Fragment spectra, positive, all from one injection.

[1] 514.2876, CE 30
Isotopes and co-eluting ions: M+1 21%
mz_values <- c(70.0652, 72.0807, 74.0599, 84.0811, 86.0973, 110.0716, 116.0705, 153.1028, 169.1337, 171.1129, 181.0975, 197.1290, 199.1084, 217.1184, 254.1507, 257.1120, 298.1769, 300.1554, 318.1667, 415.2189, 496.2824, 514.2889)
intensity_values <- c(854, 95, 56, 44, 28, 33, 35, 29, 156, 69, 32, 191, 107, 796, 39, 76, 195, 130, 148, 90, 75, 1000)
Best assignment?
Likely formula C23H39N5O8 ([M+H]+, ion C23H40N5O8+). Estimated probability 0.97. Observed at 4.9 min.
Peaks: 514.2889 C23H40N5O8+ precursor; 415.2189 C18H31N4O7+ loss of C5H9NO; 318.1667 C13H24N3O6+; 300.1554 C13H22N3O5+; 298.1769 C14H24N3O4+; 254.1507 C12H20N3O3+; 217.1184 C9H17N2O4+; 199.1084 C9H15N2O3+; 197.1290 C10H17N2O2+; 171.1129 C8H15N2O2+; 169.1337 C9H17N2O+; 116.0705 C5H10NO2+; 84.0811 C5H10N+; 74.0599 C3H8NO+; 72.0807 C4H10N+; 70.0652 C4H8N+
Candidates for C23H39N5O8 [M+H]+, with the chance of each: CC(C)C(N)C(=O)N1CCCC1C(=O)NC(C(=O)N1CCCC1C(=O)NC(C(=O)O)C(C)O)C(C)O (in silico): 19%; none of these: 81%

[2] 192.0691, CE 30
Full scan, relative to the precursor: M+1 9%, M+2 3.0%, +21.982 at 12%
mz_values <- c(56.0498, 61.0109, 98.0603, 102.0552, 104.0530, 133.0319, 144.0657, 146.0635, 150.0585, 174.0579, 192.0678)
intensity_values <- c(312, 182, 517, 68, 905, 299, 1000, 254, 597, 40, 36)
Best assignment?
[M+H]+, C7H13NO3S, CSCCC(N=C(C)O)C(=O)O, N-acetyl-dl-methionine [level 2] The isomer CCCC(=O)NC(CS)C(=O)O fits about as well. Belongs to Organic acids and derivatives / Carboxylic acids and derivatives. Observed at 4.9 min.
Peaks: 192.0678 C7H14NO3S+ precursor; 150.0585 C5H12NO2S+ loss of C2H2O; 146.0635 C6H12NOS+ loss of CH2O2; 144.0657 C6H10NO3+ loss of CH4S; 133.0319 C5H9O2S+ loss of C2H5NO; 104.0530 C4H10NS+ loss of C3H4O3; 102.0552 C4H8NO2+ loss of C3H6OS; 98.0603 C5H8NO+ loss of C2H6O2S; 61.0109 C2H5S+; 56.0498 C3H6N+

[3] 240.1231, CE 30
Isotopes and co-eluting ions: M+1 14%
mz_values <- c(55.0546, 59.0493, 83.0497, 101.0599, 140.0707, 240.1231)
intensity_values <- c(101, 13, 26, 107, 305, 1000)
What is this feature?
The ion is C12H18NO4+. Estimated probability 0.99. Observed at 4.9 min.
Peaks: 240.1231 C12H18NO4+ precursor; 140.0707 C7H10NO2+; 101.0599 C5H9O2+; 83.0497 C5H7O+; 59.0493 C3H7O+; 55.0546 C4H7+

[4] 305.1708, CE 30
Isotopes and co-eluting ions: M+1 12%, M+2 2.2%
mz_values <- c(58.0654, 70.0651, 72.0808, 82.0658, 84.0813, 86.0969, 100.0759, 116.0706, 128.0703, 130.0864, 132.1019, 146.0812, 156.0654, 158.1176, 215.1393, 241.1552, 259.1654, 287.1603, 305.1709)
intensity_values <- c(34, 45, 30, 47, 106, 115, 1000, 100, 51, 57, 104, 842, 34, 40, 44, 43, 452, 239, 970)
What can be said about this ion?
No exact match. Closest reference: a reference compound, CC(NC(C(=O)O)C(C)O)C(=O)O ([M+H]+ 192.0866), shifted by +113.0841 (+C6H11NO). Ion C13H25N2O6+, neutral C13H24N2O6. The formula is firmer than the structure. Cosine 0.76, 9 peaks. Observed at 4.9 min.
Peaks: 305.1709 C13H25N2O6+ precursor; 287.1603 C13H23N2O5+ loss of H2O; 259.1654 C12H23N2O4+ loss of CH2O2; 241.1552 C12H21N2O3+ loss of CH2O2 + H2O; 215.1393 C10H19N2O3+ loss of C3H6O3; 156.0654 C7H10NO3+; 146.0812 C6H12NO3+; 128.0703 C6H10NO2+; 100.0759 C5H10NO+; 84.0813 C5H10N+; 82.0658 C5H8N+

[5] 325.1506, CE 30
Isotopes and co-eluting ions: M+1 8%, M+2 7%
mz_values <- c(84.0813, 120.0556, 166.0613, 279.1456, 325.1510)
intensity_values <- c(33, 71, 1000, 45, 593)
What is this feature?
Formula C14H20N4O5 ([M+H]+), rings plus double bonds: 7. No structure assigned. Observed at 4.9 min.
Peaks: 325.1510 C14H21N4O5+ precursor; 279.1456 C13H19N4O3+ loss of CH2O2; 166.0613 C7H8N3O2+; 120.0556 C6H6N3+

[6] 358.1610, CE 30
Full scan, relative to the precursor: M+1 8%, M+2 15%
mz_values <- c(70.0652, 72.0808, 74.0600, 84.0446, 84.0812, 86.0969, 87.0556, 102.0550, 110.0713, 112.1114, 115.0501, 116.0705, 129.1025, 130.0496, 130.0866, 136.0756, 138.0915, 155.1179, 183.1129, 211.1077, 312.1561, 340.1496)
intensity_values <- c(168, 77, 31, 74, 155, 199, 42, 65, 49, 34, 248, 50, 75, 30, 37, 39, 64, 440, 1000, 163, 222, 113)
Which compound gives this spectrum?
The ion is C15H24N3O7+. Estimated probability 0.99. Observed at 4.9 min.
Peaks: 340.1496 C15H22N3O6+ loss of H2O; 312.1561 C14H22N3O5+ loss of CH2O2; 211.1077 C10H15N2O3+; 183.1129 C9H15N2O2+; 155.1179 C8H15N2O+; 138.0915 C8H12NO+; 129.1025 C6H13N2O+; 116.0705 C5H10NO2+; 115.0501 C4H7N2O2+; 110.0713 C5H8N3+; 102.0550 C4H8NO2+; 87.0556 C3H7N2O+; 86.0969 C5H12N+; 84.0812 C5H10N+; 84.0446 C4H6NO+; 72.0808 C4H10N+; 70.0652 C4H8N+

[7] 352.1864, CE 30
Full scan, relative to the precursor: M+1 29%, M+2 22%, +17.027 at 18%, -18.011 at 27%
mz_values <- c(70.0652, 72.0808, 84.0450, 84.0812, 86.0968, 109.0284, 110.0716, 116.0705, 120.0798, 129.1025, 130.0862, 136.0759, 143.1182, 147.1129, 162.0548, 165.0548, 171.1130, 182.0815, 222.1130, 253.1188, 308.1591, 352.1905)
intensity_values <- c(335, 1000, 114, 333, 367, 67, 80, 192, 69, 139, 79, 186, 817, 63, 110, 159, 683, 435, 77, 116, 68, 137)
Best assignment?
Likely formula C17H25N3O5 ([M+H]+, ion C17H26N3O5+). Likely class: Polypeptides. Estimated probability 0.94. Observed at 4.9 min.
Peaks: 352.1905 C17H26N3O5+ precursor; 253.1188 C12H17N2O4+ loss of C5H9NO; 222.1130 C12H16NO3+; 182.0815 C9H12NO3+; 171.1130 C8H15N2O2+; 165.0548 C9H9O3+; 162.0548 C9H8NO2+; 147.1129 C6H15N2O2+; 143.1182 C7H15N2O+; 136.0759 C8H10NO+; 130.0862 C6H12NO2+; 129.1025 C6H13N2O+; 116.0705 C5H10NO2+; 110.0716 C5H8N3+; 109.0284 C6H5O2+; 86.0968 C5H12N+; 84.0812 C5H10N+; 84.0450 C4H6NO+; 72.0808 C4H10N+; 70.0652 C4H8N+
Candidates for C17H25N3O5 [M+H]+, with the chance of each: Ala-Val-Tyr, CC(N)C(=O)NC(C(=O)NC(Cc1ccc(O)cc1)C(=O)O)C(C)C: 51%; Val-Ala-Tyr, CC(NC(=O)C(N)C(C)C)C(=O)NC(Cc1ccc(O)cc1)C(=O)O: 10%; Gly-Leu-Tyr, CC(C)CC(NC(=O)CN)C(=O)NC(Cc1ccc(O)cc1)C(=O)O: 8%; none of these: 31%

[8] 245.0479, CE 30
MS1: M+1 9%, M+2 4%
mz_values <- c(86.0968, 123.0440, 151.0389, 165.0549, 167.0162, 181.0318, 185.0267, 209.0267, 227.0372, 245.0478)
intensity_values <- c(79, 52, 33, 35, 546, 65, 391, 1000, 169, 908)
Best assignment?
Ion formula probably C10H13O5S+. Estimated probability 0.66. Observed at 4.9 min.
Peaks: 245.0478 C10H13O5S+ precursor; 227.0372 C10H11O4S+ loss of H2O; 209.0267 C10H9O3S+ loss of 2 H2O; 185.0267 C8H9O3S+ loss of C2H4O2; 181.0318 C9H9O2S+ loss of CH2O2 + H2O; 167.0162 C8H7O2S+ loss of C2H6O3; 123.0440 C7H7O2+

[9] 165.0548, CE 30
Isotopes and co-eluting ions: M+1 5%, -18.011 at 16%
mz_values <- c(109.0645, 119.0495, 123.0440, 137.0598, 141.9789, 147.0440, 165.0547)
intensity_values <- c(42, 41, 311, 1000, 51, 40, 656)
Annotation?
The ion is C9H9O3+. Estimated probability 1.00. Observed at 4.9 min.
Peaks: 165.0547 C9H9O3+ precursor; 147.0440 C9H7O2+ loss of H2O; 137.0598 C8H9O2+ loss of CO; 123.0440 C7H7O2+ loss of C2H2O; 119.0495 C8H7O+ loss of CH2O2; 109.0645 C7H9O+ loss of C2O2

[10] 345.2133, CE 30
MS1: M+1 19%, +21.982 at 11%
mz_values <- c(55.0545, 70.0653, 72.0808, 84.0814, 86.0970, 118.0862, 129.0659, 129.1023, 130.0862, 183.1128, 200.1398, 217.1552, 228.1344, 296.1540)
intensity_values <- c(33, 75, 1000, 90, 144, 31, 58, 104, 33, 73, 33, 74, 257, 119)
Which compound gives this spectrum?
Likely formula C15H28N4O5 ([M+H]+, ion C15H29N4O5+). Likely class: Polypeptides. Estimated probability 0.99. Observed at 4.9 min.
Peaks: 228.1344 C10H18N3O3+; 217.1552 C10H21N2O3+; 183.1128 C9H15N2O2+; 129.1023 C6H13N2O+; 129.0659 C5H9N2O2+; 86.0970 C5H12N+; 84.0814 C5H10N+; 72.0808 C4H10N+; 70.0653 C4H8N+

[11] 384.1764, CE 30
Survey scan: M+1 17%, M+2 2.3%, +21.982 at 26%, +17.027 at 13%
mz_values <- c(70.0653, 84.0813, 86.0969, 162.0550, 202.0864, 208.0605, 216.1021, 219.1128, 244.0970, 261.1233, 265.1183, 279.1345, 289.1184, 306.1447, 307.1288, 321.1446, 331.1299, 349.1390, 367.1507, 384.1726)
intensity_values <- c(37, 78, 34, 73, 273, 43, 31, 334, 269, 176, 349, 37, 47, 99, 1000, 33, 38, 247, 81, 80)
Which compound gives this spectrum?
The ion is C17H26N3O7+. Likely class: Carboxylic acids and derivatives. Estimated probability 0.94. Observed at 5.0 min.
Peaks: 384.1726 C17H26N3O7+ precursor; 367.1507 C17H23N2O7+ loss of NH3; 349.1390 C17H21N2O6+ loss of H2O + NH3; 307.1288 C15H19N2O5+ loss of C2H7NO2; 306.1447 C15H20N3O4+ loss of C2H6O3; 289.1184 C15H17N2O4+ loss of C2H9NO3; 265.1183 C13H17N2O4+; 261.1233 C14H17N2O3+; 244.0970 C14H14NO3+; 219.1128 C12H15N2O2+; 208.0605 C10H10NO4+; 202.0864 C12H12NO2+; 162.0550 C9H8NO2+; 84.0813 C5H10N+

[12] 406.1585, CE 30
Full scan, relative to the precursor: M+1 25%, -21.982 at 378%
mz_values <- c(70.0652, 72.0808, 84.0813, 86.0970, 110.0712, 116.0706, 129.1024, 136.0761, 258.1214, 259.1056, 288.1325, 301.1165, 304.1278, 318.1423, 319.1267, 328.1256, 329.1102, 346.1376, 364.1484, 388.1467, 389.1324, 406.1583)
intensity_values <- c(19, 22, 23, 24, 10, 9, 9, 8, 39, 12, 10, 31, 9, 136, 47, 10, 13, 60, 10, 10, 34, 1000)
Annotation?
The ion is C17H25N3NaO7+. Likely class: Carboxylic acids and derivatives. Another ion of the same compound would help confirm this. Estimated probability 0.92. Observed at 5.0 min.
Peaks: 406.1583 C17H25N3NaO7+ precursor; 389.1324 C17H22N2NaO7+ loss of NH3; 364.1484 C15H23N3NaO6+ loss of C2H2O; 346.1376 C15H21N3NaO5+ loss of C2H4O2; 329.1102 C15H18N2NaO5+ loss of C2H7NO2; 319.1267 C14H20N2NaO5+ loss of C3H5NO2; 318.1423 C14H21N3NaO4+ loss of C3H4O3; 304.1278 C13H19N3NaO4+; 301.1165 C14H18N2NaO4+; 288.1325 C13H19N3NaO3+; 259.1056 C12H16N2NaO3+; 258.1214 C12H17N3NaO2+; 136.0761 C8H10NO+; 129.1024 C6H13N2O+; 116.0706 C5H10NO2+; 110.0712 C5H8N3+; 86.0970 C5H12N+; 84.0813 C5H10N+; 72.0808 C4H10N+; 70.0652 C4H8N+

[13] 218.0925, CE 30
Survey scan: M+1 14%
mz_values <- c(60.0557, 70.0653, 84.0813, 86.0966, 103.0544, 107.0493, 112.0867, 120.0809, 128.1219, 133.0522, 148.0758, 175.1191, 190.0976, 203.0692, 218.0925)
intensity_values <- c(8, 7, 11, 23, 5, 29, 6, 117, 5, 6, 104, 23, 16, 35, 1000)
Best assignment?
Likely formula C11H11N3O2 ([M+H]+, ion C11H12N3O2+). Likely class: Carboxylic acids and derivatives. Estimated probability 0.97. Observed at 5.0 min.
Peaks: 218.0925 C11H12N3O2+ precursor; 203.0692 C10H9N3O2+•; 190.0976 C10H12N3O+ loss of CO; 148.0758 C9H10NO+ loss of C2H2N2O; 120.0809 C8H10N+ loss of C3H2N2O2; 107.0493 C7H7O+; 103.0544 C8H7+; 70.0653 C4H8N+
Candidates for C11H11N3O2 [M+H]+, with the chance of each: CN1C(=N)NC(=O)C1=Cc1ccc(O)cc1: 13%; none of these: 87%

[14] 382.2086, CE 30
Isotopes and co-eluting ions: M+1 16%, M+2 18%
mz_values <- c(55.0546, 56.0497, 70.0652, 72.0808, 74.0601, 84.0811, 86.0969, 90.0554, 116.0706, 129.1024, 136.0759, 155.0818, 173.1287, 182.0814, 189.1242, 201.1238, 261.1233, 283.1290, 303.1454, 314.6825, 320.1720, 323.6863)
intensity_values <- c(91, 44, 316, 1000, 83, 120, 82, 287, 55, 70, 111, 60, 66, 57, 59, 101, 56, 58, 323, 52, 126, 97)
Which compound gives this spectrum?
The ion is C17H28N5O5+. Another ion of the same compound would help confirm this. Estimated probability 0.90. Observed at 5.0 min.
Peaks: 320.1720 C15H22N5O3+ loss of C2H6O2; 303.1454 C15H19N4O3+ loss of C2H9NO2; 283.1290 C13H19N2O5+ loss of C4H9N3; 261.1233 C14H17N2O3+; 201.1238 C9H17N2O3+; 189.1242 C8H17N2O3+; 182.0814 C9H12NO3+; 173.1287 C8H17N2O2+; 155.0818 C7H11N2O2+; 136.0759 C8H10NO+; 129.1024 C6H13N2O+; 116.0706 C5H10NO2+; 90.0554 C3H8NO2+; 86.0969 C5H12N+; 84.0811 C5H10N+; 74.0601 C3H8NO+; 72.0808 C4H10N+; 70.0652 C4H8N+; 56.0497 C3H6N+; 55.0546 C4H7+

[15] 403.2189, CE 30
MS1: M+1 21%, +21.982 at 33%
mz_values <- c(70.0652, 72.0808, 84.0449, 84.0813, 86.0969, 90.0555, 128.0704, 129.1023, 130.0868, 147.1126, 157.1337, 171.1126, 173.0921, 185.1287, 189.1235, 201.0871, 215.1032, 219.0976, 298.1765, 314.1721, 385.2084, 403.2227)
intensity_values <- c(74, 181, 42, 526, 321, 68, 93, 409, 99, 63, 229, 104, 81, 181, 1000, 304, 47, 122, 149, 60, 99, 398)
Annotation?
Likely formula C17H30N4O7 ([M+H]+, ion C17H31N4O7+). Estimated probability 0.99. Observed at 5.0 min.
Peaks: 403.2227 C17H31N4O7+ precursor; 385.2084 C17H29N4O6+ loss of H2O; 314.1721 C14H24N3O5+ loss of C3H7NO2; 298.1765 C14H24N3O4+; 219.0976 C8H15N2O5+; 215.1032 C9H15N2O4+; 201.0871 C8H13N2O4+; 189.1235 C8H17N2O3+; 185.1287 C9H17N2O2+; 173.0921 C7H13N2O3+; 171.1126 C8H15N2O2+; 157.1337 C8H17N2O+; 147.1126 C6H15N2O2+; 130.0868 C6H12NO2+; 129.1023 C6H13N2O+; 128.0704 C6H10NO2+; 90.0555 C3H8NO2+; 86.0969 C5H12N+; 84.0813 C5H10N+; 84.0449 C4H6NO+; 72.0808 C4H10N+; 70.0652 C4H8N+

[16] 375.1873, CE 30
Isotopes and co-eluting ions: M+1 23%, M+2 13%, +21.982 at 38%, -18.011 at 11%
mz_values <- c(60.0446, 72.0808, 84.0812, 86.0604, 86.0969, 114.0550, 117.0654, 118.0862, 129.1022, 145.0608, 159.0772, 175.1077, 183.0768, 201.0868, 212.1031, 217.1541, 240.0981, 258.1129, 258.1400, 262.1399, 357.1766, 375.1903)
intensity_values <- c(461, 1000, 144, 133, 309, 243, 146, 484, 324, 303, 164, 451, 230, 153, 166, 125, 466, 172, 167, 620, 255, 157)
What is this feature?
Likely formula C15H26N4O7 ([M+H]+, ion C15H27N4O7+). Likely class: Polypeptides. Estimated probability 0.98. Observed at 5.0 min.
Peaks: 375.1903 C15H27N4O7+ precursor; 357.1766 C15H25N4O6+ loss of H2O; 262.1399 C10H20N3O5+; 240.0981 C10H14N3O4+; 217.1541 C10H21N2O3+; 212.1031 C9H14N3O3+; 201.0868 C8H13N2O4+; 183.0768 C8H11N2O3+; 175.1077 C7H15N2O3+; 159.0772 C6H11N2O3+; 145.0608 C5H9N2O3+; 129.1022 C6H13N2O+; 118.0862 C5H12NO2+; 117.0654 C4H9N2O2+; 114.0550 C5H8NO2+; 86.0969 C5H12N+; 86.0604 C4H8NO+; 84.0812 C5H10N+; 72.0808 C4H10N+; 60.0446 C2H6NO+
Candidates for C15H26N4O7 [M+H]+, with the chance of each: CC(=O)NC(C)C(=O)NC(CO)C(=O)NCC(=O)NC(C(=O)O)C(C)C (in silico): 20%; none of these: 80%

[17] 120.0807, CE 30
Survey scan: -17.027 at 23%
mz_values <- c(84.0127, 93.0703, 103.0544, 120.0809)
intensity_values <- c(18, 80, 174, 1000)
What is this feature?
The ion is C8H10N+. Estimated probability 1.00. Observed at 5.1 min.
Peaks: 120.0809 C8H10N+ precursor; 103.0544 C8H7+ loss of NH3; 93.0703 C7H9+ loss of HCN

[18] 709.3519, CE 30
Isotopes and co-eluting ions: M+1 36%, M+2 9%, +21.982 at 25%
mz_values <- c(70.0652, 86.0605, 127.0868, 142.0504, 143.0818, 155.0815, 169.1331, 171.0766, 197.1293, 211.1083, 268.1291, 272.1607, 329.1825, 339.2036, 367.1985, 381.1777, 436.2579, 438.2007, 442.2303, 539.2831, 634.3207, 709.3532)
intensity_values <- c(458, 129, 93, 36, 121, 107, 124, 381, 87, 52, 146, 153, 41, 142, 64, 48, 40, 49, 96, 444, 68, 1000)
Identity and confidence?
Likely formula C31H48N8O11 ([M+H]+, ion C31H49N8O11+). Estimated probability 0.93. Observed at 5.1 min.
Peaks: 709.3532 C31H49N8O11+ precursor; 634.3207 C29H44N7O9+ loss of C2H5NO2; 539.2831 C24H39N6O8+; 442.2303 C19H32N5O7+; 272.1607 C12H22N3O4+; 268.1291 C12H18N3O4+; 211.1083 C10H15N2O3+; 197.1293 C10H17N2O2+; 171.0766 C7H11N2O3+; 169.1331 C9H17N2O+; 155.0815 C7H11N2O2+; 143.0818 C6H11N2O2+; 142.0504 C6H8NO3+; 127.0868 C6H11N2O+; 86.0605 C4H8NO+; 70.0652 C4H8N+

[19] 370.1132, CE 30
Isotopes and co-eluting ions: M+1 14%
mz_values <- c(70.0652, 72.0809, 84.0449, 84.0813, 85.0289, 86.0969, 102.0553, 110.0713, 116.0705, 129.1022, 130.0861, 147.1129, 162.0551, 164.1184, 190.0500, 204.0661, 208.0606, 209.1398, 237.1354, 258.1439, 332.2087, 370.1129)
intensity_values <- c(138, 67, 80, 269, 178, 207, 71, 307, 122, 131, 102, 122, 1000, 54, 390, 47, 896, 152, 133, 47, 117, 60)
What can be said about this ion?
Likely formula C16H19NO9 ([M+H]+, ion C16H20NO9+). Estimated probability 0.96. Observed at 5.1 min.
Peaks: 370.1129 C16H20NO9+ precursor; 237.1354 C13H19NO3+•; 208.0606 C10H10NO4+; 204.0661 C11H10NO3+; 190.0500 C10H8NO3+; 162.0551 C9H8NO2+; 130.0861 C6H12NO2+; 116.0705 C5H10NO2+; 102.0553 C4H8NO2+; 86.0969 C5H12N+; 85.0289 C4H5O2+; 84.0813 C5H10N+; 84.0449 C4H6NO+; 72.0809 C4H10N+; 70.0652 C4H8N+
Candidates for C16H19NO9 [M+H]+, with the chance of each: 7-hydroxy-2-oxindole-3-acetic acid beta-glucoside, O=C(O)CC1C(=O)Nc2c(OC3OC(CO)C(O)C(O)C3O)cccc21: 21%; none of these: 79%

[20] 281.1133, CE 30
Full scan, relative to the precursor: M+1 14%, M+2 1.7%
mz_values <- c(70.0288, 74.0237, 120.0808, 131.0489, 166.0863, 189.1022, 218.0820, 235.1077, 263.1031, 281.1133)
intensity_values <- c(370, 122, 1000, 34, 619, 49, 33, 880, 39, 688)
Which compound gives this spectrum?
The ion is C13H17N2O5+. Estimated probability 1.00. Observed at 5.1 min.
Peaks: 281.1133 C13H17N2O5+ precursor; 235.1077 C12H15N2O3+ loss of CH2O2; 189.1022 C11H13N2O+ loss of C2H4O4; 166.0863 C9H12NO2+; 120.0808 C8H10N+; 74.0237 C2H4NO2+; 70.0288 C3H4NO+

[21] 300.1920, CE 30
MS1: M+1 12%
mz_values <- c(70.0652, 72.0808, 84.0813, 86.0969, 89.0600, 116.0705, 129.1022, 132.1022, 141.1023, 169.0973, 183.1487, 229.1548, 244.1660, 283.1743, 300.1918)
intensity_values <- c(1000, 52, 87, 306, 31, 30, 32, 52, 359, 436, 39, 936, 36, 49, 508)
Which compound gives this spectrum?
Level 3: related to the [M+H]+ ion of diprotin A, CCC(C)C(N)C(=O)N1CCCC1C(=O)NC(C(=O)O)C(C)CC, with -C3H6 (-42.0470 Da). That gives C14H25N3O4 ([M+H]+). The link is tentative. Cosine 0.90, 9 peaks. Observed at 5.1 min.
Peaks: 300.1918 C14H26N3O4+ precursor; 229.1548 C11H21N2O3+ loss of C3H5NO; 183.1487 C10H19N2O+; 169.0973 C8H13N2O2+; 141.1023 C7H13N2O+; 132.1022 C6H14NO2+; 129.1022 C6H13N2O+; 116.0705 C5H10NO2+; 86.0969 C5H12N+; 84.0813 C5H10N+; 72.0808 C4H10N+; 70.0652 C4H8N+

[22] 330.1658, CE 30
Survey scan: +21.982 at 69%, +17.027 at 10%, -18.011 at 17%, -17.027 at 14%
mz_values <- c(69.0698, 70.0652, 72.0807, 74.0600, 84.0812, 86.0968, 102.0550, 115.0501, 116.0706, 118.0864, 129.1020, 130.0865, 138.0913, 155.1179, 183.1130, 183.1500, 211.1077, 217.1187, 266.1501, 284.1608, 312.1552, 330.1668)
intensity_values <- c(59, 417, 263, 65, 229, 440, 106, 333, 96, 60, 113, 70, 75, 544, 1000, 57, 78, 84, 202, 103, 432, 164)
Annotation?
The ion is C14H24N3O6+. Estimated probability 0.98. Observed at 5.1 min.
Peaks: 330.1668 C14H24N3O6+ precursor; 312.1552 C14H22N3O5+ loss of H2O; 284.1608 C13H22N3O4+ loss of CH2O2; 266.1501 C13H20N3O3+ loss of CH2O2 + H2O; 217.1187 C9H17N2O4+; 211.1077 C10H15N2O3+; 183.1500 C10H19N2O+; 183.1130 C9H15N2O2+; 155.1179 C8H15N2O+; 138.0913 C8H12NO+; 130.0865 C6H12NO2+; 129.1020 C6H13N2O+; 118.0864 C5H12NO2+; 116.0706 C5H10NO2+; 115.0501 C4H7N2O2+; 102.0550 C4H8NO2+; 86.0968 C5H12N+; 84.0812 C5H10N+; 74.0600 C3H8NO+; 72.0807 C4H10N+; 70.0652 C4H8N+; 69.0698 C5H9+

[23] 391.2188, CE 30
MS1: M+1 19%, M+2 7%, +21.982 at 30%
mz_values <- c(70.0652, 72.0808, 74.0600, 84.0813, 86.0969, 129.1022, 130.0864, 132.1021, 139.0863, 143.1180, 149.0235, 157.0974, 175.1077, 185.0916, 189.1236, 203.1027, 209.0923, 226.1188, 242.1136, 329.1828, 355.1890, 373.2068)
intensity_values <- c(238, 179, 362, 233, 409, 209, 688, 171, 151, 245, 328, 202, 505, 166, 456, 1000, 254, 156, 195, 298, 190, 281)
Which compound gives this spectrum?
Likely formula C16H30N4O7 ([M+H]+, ion C16H31N4O7+). Likely class: Polypeptides. Estimated probability 0.92. Observed at 5.1 min.
Peaks: 329.1828 C14H25N4O5+ loss of C2H6O2; 242.1136 C10H16N3O4+; 226.1188 C10H16N3O3+; 209.0923 C10H13N2O3+; 203.1027 C8H15N2O4+; 189.1236 C8H17N2O3+; 185.0916 C8H13N2O3+; 175.1077 C7H15N2O3+; 157.0974 C7H13N2O2+; 149.0235 C8H5O3+; 143.1180 C7H15N2O+; 139.0863 C7H11N2O+; 132.1021 C6H14NO2+; 130.0864 C6H12NO2+; 129.1022 C6H13N2O+; 86.0969 C5H12N+; 84.0813 C5H10N+; 74.0600 C3H8NO+; 72.0808 C4H10N+; 70.0652 C4H8N+
Candidates for C16H30N4O7 [M+H]+, with the chance of each: CCC(C)C(NC(=O)CNC(=O)C(NC(=O)C(N)C(C)O)C(C)O)C(=O)O (in silico): 5%; CC(C)CC(NC(=O)CNC(=O)C(NC(=O)C(N)C(C)O)C(C)O)C(=O)O (in silico): 5%; none of these: 90%

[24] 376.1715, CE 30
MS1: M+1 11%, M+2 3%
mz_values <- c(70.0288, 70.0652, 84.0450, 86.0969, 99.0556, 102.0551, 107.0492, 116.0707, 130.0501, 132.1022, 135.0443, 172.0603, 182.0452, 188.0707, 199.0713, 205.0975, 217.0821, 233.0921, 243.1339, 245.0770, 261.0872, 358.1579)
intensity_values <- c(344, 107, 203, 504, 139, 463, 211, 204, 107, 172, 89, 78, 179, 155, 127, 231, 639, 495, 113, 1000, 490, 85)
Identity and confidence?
Likely formula C15H25N3O8 ([M+H]+, ion C15H26N3O8+). Estimated probability 0.97. Observed at 5.1 min.
Peaks: 261.0872 C13H13N2O4+; 245.0770 C9H13N2O6+; 243.1339 C11H19N2O4+; 233.0921 C12H13N2O3+; 217.0821 C8H13N2O5+; 205.0975 C11H13N2O2+; 199.0713 C8H11N2O4+; 188.0707 C11H10NO2+; 182.0452 C8H8NO4+; 172.0603 C7H10NO4+; 135.0443 C8H7O2+; 132.1022 C6H14NO2+; 130.0501 C5H8NO3+; 116.0707 C5H10NO2+; 107.0492 C7H7O+; 102.0551 C4H8NO2+; 99.0556 C4H7N2O+; 86.0969 C5H12N+; 84.0450 C4H6NO+; 70.0652 C4H8N+; 70.0288 C3H4NO+

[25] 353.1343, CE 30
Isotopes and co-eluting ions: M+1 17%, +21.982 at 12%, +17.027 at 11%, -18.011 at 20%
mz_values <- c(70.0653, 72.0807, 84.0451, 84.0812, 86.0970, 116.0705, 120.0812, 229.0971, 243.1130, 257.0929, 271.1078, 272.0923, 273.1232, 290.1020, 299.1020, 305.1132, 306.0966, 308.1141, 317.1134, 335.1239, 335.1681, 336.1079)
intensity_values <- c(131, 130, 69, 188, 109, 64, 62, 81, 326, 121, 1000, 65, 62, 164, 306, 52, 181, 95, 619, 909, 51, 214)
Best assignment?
The ion is C16H21N2O7+. Estimated probability 0.93. Observed at 5.1 min.
Peaks: 336.1079 C16H18NO7+ loss of NH3; 335.1239 C16H19N2O6+ loss of H2O; 317.1134 C16H17N2O5+ loss of 2 H2O; 308.1141 C15H18NO6+ loss of CH3NO; 306.0966 C15H16NO6+ loss of CH5NO; 305.1132 C15H17N2O5+ loss of CH4O2; 299.1020 C16H15N2O4+ loss of 3 H2O; 290.1020 C15H16NO5+ loss of CH5NO2; 273.1232 C15H17N2O3+ loss of CH4O4; 272.0923 C15H14NO4+ loss of CH7NO3; 271.1078 C15H15N2O3+ loss of CH6O4; 257.0929 C14H13N2O3+ loss of C2H8O4; 243.1130 C14H15N2O2+; 229.0971 C13H13N2O2+; 120.0812 C8H10N+; 116.0705 C5H10NO2+; 86.0970 C5H12N+; 84.0812 C5H10N+; 84.0451 C4H6NO+; 72.0807 C4H10N+; 70.0653 C4H8N+

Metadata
Mass spectrometer: Thermo Q Exactive Orbitrap
Preparation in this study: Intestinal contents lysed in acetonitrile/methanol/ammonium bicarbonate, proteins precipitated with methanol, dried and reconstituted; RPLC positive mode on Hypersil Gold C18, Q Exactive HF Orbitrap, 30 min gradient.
Run type: pooled QC
This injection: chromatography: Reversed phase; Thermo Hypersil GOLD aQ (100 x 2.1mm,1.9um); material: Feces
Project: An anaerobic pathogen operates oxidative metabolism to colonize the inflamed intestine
